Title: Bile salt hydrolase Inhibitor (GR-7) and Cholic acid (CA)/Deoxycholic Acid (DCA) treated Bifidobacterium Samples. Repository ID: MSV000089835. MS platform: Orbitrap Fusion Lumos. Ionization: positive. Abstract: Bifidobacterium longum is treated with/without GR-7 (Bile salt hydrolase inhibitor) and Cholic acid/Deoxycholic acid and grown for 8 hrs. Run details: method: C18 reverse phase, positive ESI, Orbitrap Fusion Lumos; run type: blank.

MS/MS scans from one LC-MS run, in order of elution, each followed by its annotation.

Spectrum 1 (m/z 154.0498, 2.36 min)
m/z = 53.039 i = 4 ion = C4H5+, m/z = 58.065 i = 7, m/z = 59.073 i = 6, m/z = 80.049 i = 3 ion = C5H6N+ (C2H2O3 lost), m/z = 84.044 i = 1 ion = C4H6NO+ (C3H2O2 lost), m/z = 92.049 i = 16 ion = C6H6N+ (CH2O3 lost), m/z = 95.013 i = 2 ion = C5H3O2+ (C2H5NO lost), m/z = 97.048 i = 1, m/z = 108.044 i = 9 ion = C6H6NO+ (CH2O2 lost), m/z = 108.081 i = 3, m/z = 109.076 i = 2, m/z = 110.060 i = 1 ion = C6H8NO+ (CO2 lost), m/z = 111.063 i = 2, m/z = 126.055 i = 2 ion = C6H8NO2+ (CO lost), m/z = 126.103 i = 3, m/z = 127.058 i = 3, m/z = 136.076 i = 2, m/z = 143.080 i = 1, m/z = 154.050 i = 100 ion = C7H8NO3+ (precursor)
Assignment: Ion C7H8NO3+, likely [M+H]+ of C7H7NO3; structure open. Estimated probability 0.96.

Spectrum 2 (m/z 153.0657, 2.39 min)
m/z = 53.039 i = 5 ion = C4H5+, m/z = 54.034 i = 1, m/z = 65.038 i = 2 ion = C5H5+ (C2H4N2O2 lost), m/z = 67.042 i = 4, m/z = 70.029 i = 1 ion = C3H4NO+ (C4H5NO lost), m/z = 78.034 i = 3 ion = C5H4N+ (C2H5NO2 lost), m/z = 79.054 i = 1, m/z = 80.049 i = 6 ion = C5H6N+ (C2H3NO2 lost), m/z = 82.065 i = 2 ion = C5H8N+ (C2HNO2 lost), m/z = 84.044 i = 2 ion = C4H6NO+ (C3H3NO lost), m/z = 92.049 i = 13 ion = C6H6N+ (CH3NO2 lost), m/z = 95.013 i = 1 ion = C5H3O2+ (C2H6N2 lost), m/z = 95.049 i = 1, m/z = 96.044 i = 6 ion = C5H6NO+ (C2H3NO lost), m/z = 107.086 i = 1, m/z = 108.044 i = 4 ion = C6H6NO+ (CH3NO lost), m/z = 110.060 i = 15 ion = C6H8NO+ (HNCO lost), m/z = 122.024 i = 3 ion = C6H4NO2+ (CH5N lost), m/z = 126.055 i = 21 ion = C6H8NO2+ (HCN lost), m/z = 135.055 i = 2 ion = C7H7N2O+ (H2O lost), m/z = 136.039 i = 1, m/z = 153.066 i = 100 ion = C7H9N2O2+ (precursor)
Assignment: N1-Methyl-2-pyridone-5-carboxamide, Cn1cc(C(N)=O)ccc1=O or a close isomer (C7H8N2O2, [M+H]+). Class: Pyridines and derivatives. Estimated probability 0.97.
Structure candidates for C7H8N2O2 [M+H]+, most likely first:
- 48% N1-Methyl-2-pyridone-5-carboxamide, Cn1cc(C(N)=O)ccc1=O
- 52% not listed

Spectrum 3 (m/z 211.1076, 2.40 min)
m/z = 68.049 i = 9 ion = C4H6N+, m/z = 70.065 i = 38 ion = C4H8N+, m/z = 78.964 i = 6, m/z = 86.060 i = 16 ion = C4H8NO+, m/z = 98.060 i = 11 ion = C5H8NO+, m/z = 105.921 i = 7, m/z = 108.969 i = 7, m/z = 114.055 i = 16 ion = C5H8NO2+ (C5H7NO lost), m/z = 116.863 i = 7, m/z = 133.052 i = 6 ion = C8H7NO+•, m/z = 143.904 i = 6, m/z = 211.107 i = 100 ion = C10H15N2O3+ (precursor)
Assignment: Ion C10H15N2O3+, likely [M+H]+ of C10H14N2O3; structure open. Class: Carboxylic acids and derivatives. Estimated probability 0.91.
Structure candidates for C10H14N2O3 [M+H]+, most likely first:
- 34% Cyclic-Pro-hyp, O=C1C2CC(O)CN2C(=O)C2CCCN12
- 66% not listed

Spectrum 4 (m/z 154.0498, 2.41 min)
m/z = 53.038 i = 5 ion = C4H5+, m/z = 53.939 i = 2, m/z = 58.065 i = 7, m/z = 59.073 i = 5, m/z = 68.049 i = 2 ion = C4H6N+ (C3H2O3 lost), m/z = 80.049 i = 5 ion = C5H6N+ (C2H2O3 lost), m/z = 81.045 i = 2, m/z = 84.081 i = 2, m/z = 92.049 i = 16 ion = C6H6N+ (CH2O3 lost), m/z = 95.060 i = 2, m/z = 98.060 i = 2 ion = C5H8NO+ (C2O2 lost), m/z = 106.929 i = 1, m/z = 108.044 i = 5 ion = C6H6NO+ (CH2O2 lost), m/z = 108.081 i = 2, m/z = 109.076 i = 2, m/z = 110.060 i = 2 ion = C6H8NO+ (CO2 lost), m/z = 127.058 i = 3, m/z = 136.076 i = 4, m/z = 154.050 i = 100 ion = C7H8NO3+ (precursor)
Assignment: Ion C7H8NO3+, likely [M+H]+ of C7H7NO3; structure open. Estimated probability 0.94.

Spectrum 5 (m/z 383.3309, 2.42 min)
m/z = 62.997 i = 3, m/z = 71.085 i = 3 ion = C5H11+, m/z = 81.070 i = 14 ion = C6H9+, m/z = 95.085 i = 4 ion = C7H11+, m/z = 109.101 i = 3 ion = C8H13+, m/z = 159.160 i = 3, m/z = 379.990 i = 3, m/z = 383.331 i = 100 ion = C27H43O+ (precursor)
Assignment: Composition C27H43O+; not identified further. Estimated probability 0.91.
Structure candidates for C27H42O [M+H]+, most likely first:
- 26% 3,5-cholestadien-7-one, CC(C)CCCC(C)C1CCC2C3C(=O)C=C4C=CCCC4(C)C3CCC12C
- 7% CC(C)CCCC(C)C1CCC2C3C(C=O)=C4C=CCCC4(C)C3CCC12C
- 5% CC(C)CCCC(C)C1CCC2C3CC=C4C(=O)C=CCC4(C)C3CCC12C
- 62% not listed

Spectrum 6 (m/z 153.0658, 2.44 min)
m/z = 51.023 i = 1 ion = C4H3+, m/z = 53.039 i = 5 ion = C4H5+, m/z = 55.054 i = 1 ion = C4H7+ (C3H2N2O2 lost), m/z = 65.039 i = 2 ion = C5H5+ (C2H4N2O2 lost), m/z = 67.018 i = 1, m/z = 67.042 i = 3, m/z = 70.029 i = 1 ion = C3H4NO+ (C4H5NO lost), m/z = 78.034 i = 2 ion = C5H4N+ (C2H5NO2 lost), m/z = 80.049 i = 6 ion = C5H6N+ (C2H3NO2 lost), m/z = 82.065 i = 2 ion = C5H8N+ (C2HNO2 lost), m/z = 84.044 i = 2 ion = C4H6NO+ (C3H3NO lost), m/z = 92.049 i = 12 ion = C6H6N+ (CH3NO2 lost), m/z = 95.013 i = 2 ion = C5H3O2+ (C2H6N2 lost), m/z = 96.044 i = 6 ion = C5H6NO+ (C2H3NO lost), m/z = 108.044 i = 4 ion = C6H6NO+ (CH3NO lost), m/z = 108.055 i = 1, m/z = 110.060 i = 14 ion = C6H8NO+ (HNCO lost), m/z = 111.080 i = 1, m/z = 122.024 i = 3 ion = C6H4NO2+ (CH5N lost), m/z = 126.055 i = 19 ion = C6H8NO2+ (HCN lost), m/z = 135.056 i = 1 ion = C7H7N2O+ (H2O lost), m/z = 153.066 i = 100 ion = C7H9N2O2+ (precursor)
Assignment: N1-Methyl-2-pyridone-5-carboxamide, Cn1cc(C(N)=O)ccc1=O or a close isomer (C7H8N2O2, [M+H]+). Class: Pyridines and derivatives. Estimated probability 0.97.
Structure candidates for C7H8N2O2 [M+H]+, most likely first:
- 48% N1-Methyl-2-pyridone-5-carboxamide, Cn1cc(C(N)=O)ccc1=O
- 52% not listed

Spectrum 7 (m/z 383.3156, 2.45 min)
m/z = 69.070 i = 35 ion = C5H9+, m/z = 81.070 i = 100 ion = C6H9+, m/z = 86.087 i = 20, m/z = 93.070 i = 24 ion = C7H9+, m/z = 95.085 i = 38 ion = C7H11+, m/z = 109.101 i = 38 ion = C8H13+, m/z = 145.102 i = 23 ion = C11H13+, m/z = 147.022 i = 24, m/z = 216.169 i = 23, m/z = 289.817 i = 23
Assignment: Composition C23H43O4+; not identified further. Possibly formed in the source. Estimated probability 0.93.

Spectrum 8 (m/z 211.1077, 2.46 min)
m/z = 62.943 i = 6, m/z = 68.049 i = 12 ion = C4H6N+, m/z = 70.065 i = 51 ion = C4H8N+, m/z = 84.115 i = 6, m/z = 86.060 i = 15 ion = C4H8NO+, m/z = 95.021 i = 6, m/z = 98.060 i = 14 ion = C5H8NO+, m/z = 114.055 i = 13 ion = C5H8NO2+ (C5H7NO lost), m/z = 167.925 i = 7, m/z = 205.139 i = 7, m/z = 211.108 i = 100 ion = C10H15N2O3+ (precursor)
Assignment: Ion C10H15N2O3+, likely [M+H]+ of C10H14N2O3; structure open. Class: Carboxylic acids and derivatives. Estimated probability 0.92.
Structure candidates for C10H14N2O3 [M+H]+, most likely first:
- 35% Cyclic-Pro-hyp, O=C1C2CC(O)CN2C(=O)C2CCCN12
- 65% not listed

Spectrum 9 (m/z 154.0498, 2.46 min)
m/z = 53.039 i = 6 ion = C4H5+, m/z = 58.065 i = 6, m/z = 59.073 i = 6, m/z = 68.049 i = 2 ion = C4H6N+ (C3H2O3 lost), m/z = 80.049 i = 4 ion = C5H6N+ (C2H2O3 lost), m/z = 84.044 i = 2 ion = C4H6NO+ (C3H2O2 lost), m/z = 92.049 i = 14 ion = C6H6N+ (CH2O3 lost), m/z = 93.053 i = 2, m/z = 94.967 i = 2, m/z = 95.060 i = 2, m/z = 108.044 i = 8 ion = C6H6NO+ (CH2O2 lost), m/z = 108.081 i = 2, m/z = 109.040 i = 1, m/z = 109.076 i = 3, m/z = 127.058 i = 4, m/z = 134.157 i = 1, m/z = 136.051 i = 1, m/z = 136.076 i = 4, m/z = 148.973 i = 2, m/z = 154.050 i = 100 ion = C7H8NO3+ (precursor)
Assignment: Ion C7H8NO3+, likely [M+H]+ of C7H7NO3; structure open. Estimated probability 0.94.

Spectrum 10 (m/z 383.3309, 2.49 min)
m/z = 81.070 i = 13 ion = C6H9+, m/z = 95.085 i = 9 ion = C7H11+, m/z = 120.066 i = 3, m/z = 145.101 i = 3 ion = C11H13+, m/z = 383.331 i = 100 ion = C27H43O+ (precursor)
Assignment: Composition C27H43O+; not identified further. Class: Steroids and steroid derivatives. Estimated probability 1.00.
Structure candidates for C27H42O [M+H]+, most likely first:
- 47% 3,5-cholestadien-7-one, CC(C)CCCC(C)C1CCC2C3C(=O)C=C4C=CCCC4(C)C3CCC12C
- 17% CC(C)CCCC(C)C1CCC2C3C(C=O)=C4C=CCCC4(C)C3CCC12C
- 36% not listed

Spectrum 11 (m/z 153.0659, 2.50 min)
m/z = 51.023 i = 1, m/z = 53.039 i = 6 ion = C4H5+, m/z = 54.034 i = 1, m/z = 55.054 i = 1 ion = C4H7+ (C3H2N2O2 lost), m/z = 65.039 i = 3 ion = C5H5+ (C2H4N2O2 lost), m/z = 67.042 i = 3, m/z = 70.029 i = 2 ion = C3H4NO+ (C4H5NO lost), m/z = 78.034 i = 2 ion = C5H4N+ (C2H5NO2 lost), m/z = 80.049 i = 7 ion = C5H6N+ (C2H3NO2 lost), m/z = 82.065 i = 2 ion = C5H8N+ (C2HNO2 lost), m/z = 84.044 i = 2 ion = C4H6NO+ (C3H3NO lost), m/z = 91.054 i = 1, m/z = 92.049 i = 11 ion = C6H6N+ (CH3NO2 lost), m/z = 95.013 i = 2 ion = C5H3O2+ (C2H6N2 lost), m/z = 96.044 i = 6 ion = C5H6NO+ (C2H3NO lost), m/z = 108.044 i = 5 ion = C6H6NO+ (CH3NO lost), m/z = 110.060 i = 13 ion = C6H8NO+ (HNCO lost), m/z = 122.024 i = 3 ion = C6H4NO2+ (CH5N lost), m/z = 126.055 i = 19 ion = C6H8NO2+ (HCN lost), m/z = 135.055 i = 2 ion = C7H7N2O+ (H2O lost), m/z = 136.040 i = 1 ion = C7H6NO2+ (NH3 lost), m/z = 153.066 i = 100 ion = C7H9N2O2+ (precursor)
Assignment: N1-Methyl-2-pyridone-5-carboxamide, Cn1cc(C(N)=O)ccc1=O or a close isomer (C7H8N2O2, [M+H]+). Class: Pyridines and derivatives. Estimated probability 0.97.
Structure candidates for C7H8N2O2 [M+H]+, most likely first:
- 48% N1-Methyl-2-pyridone-5-carboxamide, Cn1cc(C(N)=O)ccc1=O
- 52% not listed

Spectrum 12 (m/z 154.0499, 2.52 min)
m/z = 53.039 i = 5 ion = C4H5+, m/z = 58.065 i = 10, m/z = 59.073 i = 6, m/z = 68.049 i = 2 ion = C4H6N+ (C3H2O3 lost), m/z = 69.880 i = 2, m/z = 80.049 i = 7 ion = C5H6N+ (C2H2O3 lost), m/z = 84.044 i = 2 ion = C4H6NO+ (C3H2O2 lost), m/z = 92.049 i = 20 ion = C6H6N+ (CH2O3 lost), m/z = 93.053 i = 4, m/z = 108.044 i = 7 ion = C6H6NO+ (CH2O2 lost), m/z = 108.081 i = 4, m/z = 109.076 i = 2, m/z = 110.060 i = 2 ion = C6H8NO+ (CO2 lost), m/z = 111.055 i = 2, m/z = 111.063 i = 2, m/z = 126.055 i = 4 ion = C6H8NO2+ (CO lost), m/z = 127.058 i = 2, m/z = 136.076 i = 4, m/z = 138.114 i = 2, m/z = 154.050 i = 100 ion = C7H8NO3+ (precursor)
Assignment: Ion C7H8NO3+, likely [M+H]+ of C7H7NO3; structure open. Estimated probability 0.96.
